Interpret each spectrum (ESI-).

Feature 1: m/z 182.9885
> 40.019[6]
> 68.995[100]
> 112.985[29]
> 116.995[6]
The ion is C3HF6O2-. Class: Organooxygen compounds. Eluted at 702 s. CE 35.
Peak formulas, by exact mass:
- 68.995 CF3- (C2HF3O2 lost)
- 112.985 C2F3O2- (CHF3 lost)

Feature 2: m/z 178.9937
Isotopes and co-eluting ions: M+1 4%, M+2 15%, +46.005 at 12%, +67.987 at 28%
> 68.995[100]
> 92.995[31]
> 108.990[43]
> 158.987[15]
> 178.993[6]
The ion is C4HF6O-. Eluted at 706 s. CE 35.
Peak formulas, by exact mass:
- 68.995 CF3- (C3HF3O lost)
- 92.995 C3F3- (CHF3O lost)
- 108.990 C3F3O- (CHF3 lost)
- 158.987 C4F5O- (HF lost)
- 178.993 precursor

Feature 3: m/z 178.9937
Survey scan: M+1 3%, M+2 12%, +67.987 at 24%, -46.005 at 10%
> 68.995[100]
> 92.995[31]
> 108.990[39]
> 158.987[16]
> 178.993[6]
The ion is C4HF6O-. Eluted at 702 s. CE 35.
Peak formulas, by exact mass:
- 68.995 CF3- (C3HF3O lost)
- 92.995 C3F3- (CHF3O lost)
- 108.990 C3F3O- (CHF3 lost)
- 158.987 C4F5O- (HF lost)
- 178.993 precursor

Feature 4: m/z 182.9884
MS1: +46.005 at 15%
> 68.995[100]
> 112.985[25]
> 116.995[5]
The ion is C3HF6O2-. Class: Organooxygen compounds. Eluted at 705 s. CE 35.
Peak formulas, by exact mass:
- 68.995 CF3- (C2HF3O2 lost)
- 112.985 C2F3O2- (CHF3 lost)

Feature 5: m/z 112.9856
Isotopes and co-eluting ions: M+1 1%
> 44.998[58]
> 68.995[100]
The ion is C2F3O2-. Class: Carboxylic acids and derivatives. May be an in-source fragment. Eluted at 707 s. CE 35.
Peak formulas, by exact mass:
- 68.995 CF3- (CO2 lost)

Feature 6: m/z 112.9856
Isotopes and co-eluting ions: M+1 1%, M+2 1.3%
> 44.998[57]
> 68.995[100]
The ion is C2F3O2-. Class: Carboxylic acids and derivatives. May be an in-source fragment. Eluted at 703 s. CE 35.
Peak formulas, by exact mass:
- 68.995 CF3- (CO2 lost)

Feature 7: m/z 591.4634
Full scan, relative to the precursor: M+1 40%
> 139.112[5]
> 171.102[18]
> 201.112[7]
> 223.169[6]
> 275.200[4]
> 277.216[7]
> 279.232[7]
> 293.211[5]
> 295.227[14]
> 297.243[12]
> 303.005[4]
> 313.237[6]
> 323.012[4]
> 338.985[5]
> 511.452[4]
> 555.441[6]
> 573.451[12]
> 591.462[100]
The ion is C36H63O6-. Eluted at 701 s. CE 35.
Peak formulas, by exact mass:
- 139.112 C9H15O-
- 171.102 C9H15O3-
- 201.112 C10H17O4-
- 223.169 C14H23O2-
- 275.200 C18H27O2-
- 277.216 C18H29O2-
- 279.232 C18H31O2-
- 293.211 C18H29O3-
- 295.227 C18H31O3-
- 297.243 C18H33O3-
- 313.237 C18H33O4-
- 573.451 C36H61O5- (H2O lost)
- 591.462 precursor

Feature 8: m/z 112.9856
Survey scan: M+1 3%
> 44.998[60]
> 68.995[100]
The ion is C2F3O2-. Class: Carboxylic acids and derivatives. May be an in-source fragment. Eluted at 700 s. CE 35.
Peak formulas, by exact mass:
- 68.995 CF3- (CO2 lost)

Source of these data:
Sample origin: Homo sapiens
Acquired on: Thermo Orbitrap Fusion Lumos Tribrid
Material: bone marrow serum
Treatment: CD19 CAR T cell therapy
Clinical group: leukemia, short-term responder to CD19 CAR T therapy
Method: reversed-phase negative
Time: day 28 after CAR T infusion
Sample: outcome: Short term responders
Data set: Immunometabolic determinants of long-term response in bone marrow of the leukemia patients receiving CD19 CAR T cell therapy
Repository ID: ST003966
